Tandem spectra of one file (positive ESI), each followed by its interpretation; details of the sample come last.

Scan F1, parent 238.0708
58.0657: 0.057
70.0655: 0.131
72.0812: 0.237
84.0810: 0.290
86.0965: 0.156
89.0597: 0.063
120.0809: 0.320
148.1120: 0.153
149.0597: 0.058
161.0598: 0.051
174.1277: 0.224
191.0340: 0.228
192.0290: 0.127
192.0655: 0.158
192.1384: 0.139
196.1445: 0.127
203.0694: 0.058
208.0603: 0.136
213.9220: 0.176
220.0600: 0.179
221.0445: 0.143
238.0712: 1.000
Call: Ion formula probably C11H12NO5+. tR 75 s.
Fragment ions: m/z 58.0657 C3H8N+ loss of C8H4O5 | m/z 70.0655 C4H8N+ loss of C7H4O5 | m/z 120.0809 C8H10N+ loss of C3H2O5 | m/z 149.0597 C9H9O2+ loss of C2H3NO3 | m/z 161.0598 C10H9O2+ loss of CH3NO3 | m/z 191.0340 C10H7O4+ loss of CH5NO | m/z 192.0290 C9H6NO4+ loss of C2H6O | m/z 192.0655 C10H10NO3+ loss of CH2O2 | m/z 208.0603 C10H10NO4+ loss of CH2O | m/z 220.0600 C11H10NO4+ loss of H2O | m/z 221.0445 C11H9O5+ loss of NH3 | m/z 238.0712 C11H12NO5+ (precursor)

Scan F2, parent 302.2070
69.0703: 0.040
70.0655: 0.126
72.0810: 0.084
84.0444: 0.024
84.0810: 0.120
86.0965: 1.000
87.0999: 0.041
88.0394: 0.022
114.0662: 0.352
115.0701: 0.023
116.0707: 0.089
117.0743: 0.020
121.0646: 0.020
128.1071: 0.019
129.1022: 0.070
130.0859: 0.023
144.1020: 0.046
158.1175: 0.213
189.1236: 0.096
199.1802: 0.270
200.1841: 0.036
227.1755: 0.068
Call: Ion C14H28N3O4+, likely [M+H]+ of C14H27N3O4; structure open. tR 77 s.
Fragment ions: m/z 69.0703 C5H9+ | m/z 70.0655 C4H8N+ | m/z 72.0810 C4H10N+ | m/z 84.0810 C5H10N+ | m/z 86.0965 C5H12N+ | m/z 114.0662 C4H8N3O+ loss of C10H20O3 | m/z 129.1022 C6H13N2O+ loss of C8H15NO3 | m/z 144.1020 C7H14NO2+ loss of C7H14N2O2 | m/z 158.1175 C8H16NO2+ loss of C6H12N2O2 | m/z 189.1236 C8H17N2O3+ loss of C6H11NO | m/z 199.1802 C11H23N2O+ loss of C3H5NO3 | m/z 227.1755 C12H23N2O2+ loss of C2H5NO2

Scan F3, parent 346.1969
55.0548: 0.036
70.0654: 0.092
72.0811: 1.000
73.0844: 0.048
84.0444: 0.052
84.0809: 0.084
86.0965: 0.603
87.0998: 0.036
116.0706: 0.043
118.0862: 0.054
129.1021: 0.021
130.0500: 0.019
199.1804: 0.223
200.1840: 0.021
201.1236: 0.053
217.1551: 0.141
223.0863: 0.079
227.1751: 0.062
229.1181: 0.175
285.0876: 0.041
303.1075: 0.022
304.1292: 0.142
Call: Ion C15H28N3O6+, likely [M+H]+ of C15H27N3O6; structure open. tR 77 s.
Fragment ions: m/z 70.0654 C4H8N+ | m/z 72.0811 C4H10N+ | m/z 84.0444 C4H6NO+ | m/z 84.0809 C5H10N+ | m/z 86.0965 C5H12N+ | m/z 116.0706 C5H10NO2+ | m/z 118.0862 C5H12NO2+ | m/z 199.1804 C11H23N2O+ loss of C4H5NO5 | m/z 201.1236 C9H17N2O3+ loss of C6H11NO3 | m/z 217.1551 C10H21N2O3+ loss of C5H7NO3 | m/z 227.1751 C12H23N2O2+ loss of C3H5NO4 | m/z 229.1181 C10H17N2O4+ loss of C5H11NO2

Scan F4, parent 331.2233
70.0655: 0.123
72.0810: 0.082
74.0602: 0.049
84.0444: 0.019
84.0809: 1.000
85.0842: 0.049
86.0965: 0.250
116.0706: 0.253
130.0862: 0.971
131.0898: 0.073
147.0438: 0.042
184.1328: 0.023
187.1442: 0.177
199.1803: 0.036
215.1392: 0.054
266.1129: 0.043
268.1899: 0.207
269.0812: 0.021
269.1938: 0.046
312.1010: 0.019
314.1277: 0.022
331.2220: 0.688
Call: Ion C16H31N2O5+, likely [M+H]+ of C16H30N2O5; structure open. Likely class: Carboxylic acids and derivatives. tR 77 s.
Structure candidates for C16H30N2O5 [M+H]+, most likely first: NC(CCCCNC(=O)CCCCCCCCC(=O)O)C(=O)O (in silico): 0.12 | NCCCCC(NC(=O)CCCCCCCCC(=O)O)C(=O)O (in silico): 0.07 | none of these: 0.81
Fragment ions: m/z 70.0655 C4H8N+ | m/z 72.0810 C4H10N+ | m/z 74.0602 C3H8NO+ | m/z 84.0809 C5H10N+ | m/z 86.0965 C5H12N+ | m/z 116.0706 C5H10NO2+ | m/z 130.0862 C6H12NO2+ | m/z 147.0438 C9H7O2+ loss of C7H24N2O3 | m/z 187.1442 C9H19N2O2+ loss of C7H12O3 | m/z 215.1392 C10H19N2O3+ loss of C6H12O2 | m/z 268.1899 C15H26NO3+ loss of CH5NO2 | m/z 331.2220 C16H31N2O5+ (precursor)

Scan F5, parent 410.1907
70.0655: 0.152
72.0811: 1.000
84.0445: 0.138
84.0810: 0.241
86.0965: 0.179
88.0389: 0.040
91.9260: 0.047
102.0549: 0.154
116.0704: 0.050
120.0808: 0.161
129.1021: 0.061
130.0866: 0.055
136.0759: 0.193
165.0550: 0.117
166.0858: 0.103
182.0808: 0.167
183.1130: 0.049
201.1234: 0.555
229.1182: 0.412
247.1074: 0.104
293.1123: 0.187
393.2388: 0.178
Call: Ion C19H28N3O7+, likely [M+H]+ of C19H27N3O7; structure open. tR 78 s.
Structure candidates for C19H27N3O7 [M+H]+, most likely first: Val-Glu-Tyr, CC(C)C(N)C(=O)NC(CCC(=O)O)C(=O)NC(Cc1ccc(O)cc1)C(=O)O: 0.48 | Glu-Val-Tyr, CC(C)C(NC(=O)C(N)CCC(=O)O)C(=O)NC(Cc1ccc(O)cc1)C(=O)O: 0.08 | none of these: 0.44
Fragment ions: m/z 70.0655 C4H8N+ | m/z 72.0811 C4H10N+ | m/z 84.0445 C4H6NO+ | m/z 84.0810 C5H10N+ | m/z 86.0965 C5H12N+ | m/z 102.0549 C4H8NO2+ | m/z 116.0704 C5H10NO2+ | m/z 120.0808 C8H10N+ | m/z 129.1021 C6H13N2O+ | m/z 130.0866 C6H12NO2+ | m/z 136.0759 C8H10NO+ | m/z 165.0550 C9H9O3+ | m/z 166.0858 C9H12NO2+ | m/z 182.0808 C9H12NO3+ | m/z 183.1130 C9H15N2O2+ | m/z 201.1234 C9H17N2O3+ | m/z 229.1182 C10H17N2O4+ loss of C9H11NO3 | m/z 247.1074 C13H15N2O3+ loss of C6H13NO4 | m/z 293.1123 C14H17N2O5+ loss of C5H11NO2

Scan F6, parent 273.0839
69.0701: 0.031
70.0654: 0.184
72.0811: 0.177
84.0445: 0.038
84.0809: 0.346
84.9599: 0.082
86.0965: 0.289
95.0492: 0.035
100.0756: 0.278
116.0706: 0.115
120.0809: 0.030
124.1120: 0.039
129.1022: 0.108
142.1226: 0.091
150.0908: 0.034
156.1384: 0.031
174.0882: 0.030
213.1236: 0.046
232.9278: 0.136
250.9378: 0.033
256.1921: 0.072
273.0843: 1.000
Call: Composition C12H14N2NaO4+; not identified further. Another ion of the same compound would help confirm this. tR 79 s.
Fragment ions: m/z 69.0701 C5H9+ | m/z 70.0654 C4H8N+ | m/z 72.0811 C4H10N+ | m/z 84.0445 C4H6NO+ loss of C8H8NNaO3 | m/z 84.0809 C5H10N+ loss of C7H4NNaO4 | m/z 95.0492 C6H7O+ loss of C6H7N2NaO3 | m/z 100.0756 C5H10NO+ loss of C7H4NNaO3 | m/z 116.0706 C5H10NO2+ loss of C7H4NNaO2 | m/z 120.0809 C8H10N+ loss of C4H4NNaO4 | m/z 150.0908 C9H12NO+ loss of C3H2NNaO3 | m/z 174.0882 C9H13NNaO+ loss of C3HNO3 | m/z 273.0843 C12H14N2NaO4+ (precursor)

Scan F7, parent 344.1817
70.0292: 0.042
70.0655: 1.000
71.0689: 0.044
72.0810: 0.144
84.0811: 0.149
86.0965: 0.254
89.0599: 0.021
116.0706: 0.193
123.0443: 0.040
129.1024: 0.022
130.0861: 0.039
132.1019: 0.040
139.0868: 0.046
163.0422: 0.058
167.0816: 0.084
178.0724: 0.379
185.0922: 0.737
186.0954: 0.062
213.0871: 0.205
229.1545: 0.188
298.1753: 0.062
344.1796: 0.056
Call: Ion C15H26N3O6+, likely [M+H]+ of C15H25N3O6; structure open. tR 82 s.
Structure candidates for C15H25N3O6 [M+H]+, most likely first: Asp-Pro-Ile, CCC(C)C(NC(=O)C1CCCN1C(=O)C(N)CC(=O)O)C(=O)O: 0.10 | none of these: 0.90
Fragment ions: m/z 70.0292 C3H4NO+ | m/z 70.0655 C4H8N+ | m/z 72.0810 C4H10N+ | m/z 84.0811 C5H10N+ | m/z 86.0965 C5H12N+ | m/z 116.0706 C5H10NO2+ | m/z 123.0443 C7H7O2+ | m/z 139.0868 C7H11N2O+ | m/z 167.0816 C8H11N2O2+ loss of C7H15NO4 | m/z 185.0922 C8H13N2O3+ loss of C7H13NO3 | m/z 213.0871 C9H13N2O4+ loss of C6H13NO2 | m/z 229.1545 C11H21N2O3+ loss of C4H5NO3 | m/z 298.1753 C14H24N3O4+ loss of CH2O2 | m/z 344.1796 C15H26N3O6+ (precursor)

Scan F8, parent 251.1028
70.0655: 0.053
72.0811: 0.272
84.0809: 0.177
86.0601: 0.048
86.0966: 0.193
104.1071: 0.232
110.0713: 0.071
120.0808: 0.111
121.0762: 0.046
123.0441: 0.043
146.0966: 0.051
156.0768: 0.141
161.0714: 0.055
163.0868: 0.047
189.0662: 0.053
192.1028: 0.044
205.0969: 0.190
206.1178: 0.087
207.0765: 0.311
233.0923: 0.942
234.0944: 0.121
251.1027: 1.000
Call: Composition C12H15N2O4+; not identified further. tR 83 s.
Fragment ions: m/z 70.0655 C4H8N+ loss of C8H7NO4 | m/z 72.0811 C4H10N+ loss of C8H5NO4 | m/z 84.0809 C5H10N+ loss of C7H5NO4 | m/z 86.0601 C4H8NO+ loss of C8H7NO3 | m/z 120.0808 C8H10N+ loss of C4H5NO4 | m/z 121.0762 C7H9N2+ loss of C5H6O4 | m/z 123.0441 C7H7O2+ loss of C5H8N2O2 | m/z 146.0966 C10H12N+ loss of C2H3NO4 | m/z 161.0714 C9H9N2O+ loss of C3H6O3 | m/z 163.0868 C9H11N2O+ loss of C3H4O3 | m/z 189.0662 C10H9N2O2+ loss of C2H6O2 | m/z 192.1028 C11H14NO2+ loss of CHNO2 | m/z 205.0969 C11H13N2O2+ loss of CH2O2 | m/z 207.0765 C10H11N2O3+ loss of C2H4O | m/z 233.0923 C12H13N2O3+ loss of H2O | m/z 251.1027 C12H15N2O4+ (precursor)

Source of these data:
Source: Mus musculus
Mass spectrometer: Q Exactive
Study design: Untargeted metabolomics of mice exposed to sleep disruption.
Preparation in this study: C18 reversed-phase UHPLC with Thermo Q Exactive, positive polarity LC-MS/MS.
Treatment: sleep disruption (group not specified)
Method: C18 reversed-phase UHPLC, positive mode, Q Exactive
Strain: C57BL/6N
Study: ONR MouseStudy
MassIVE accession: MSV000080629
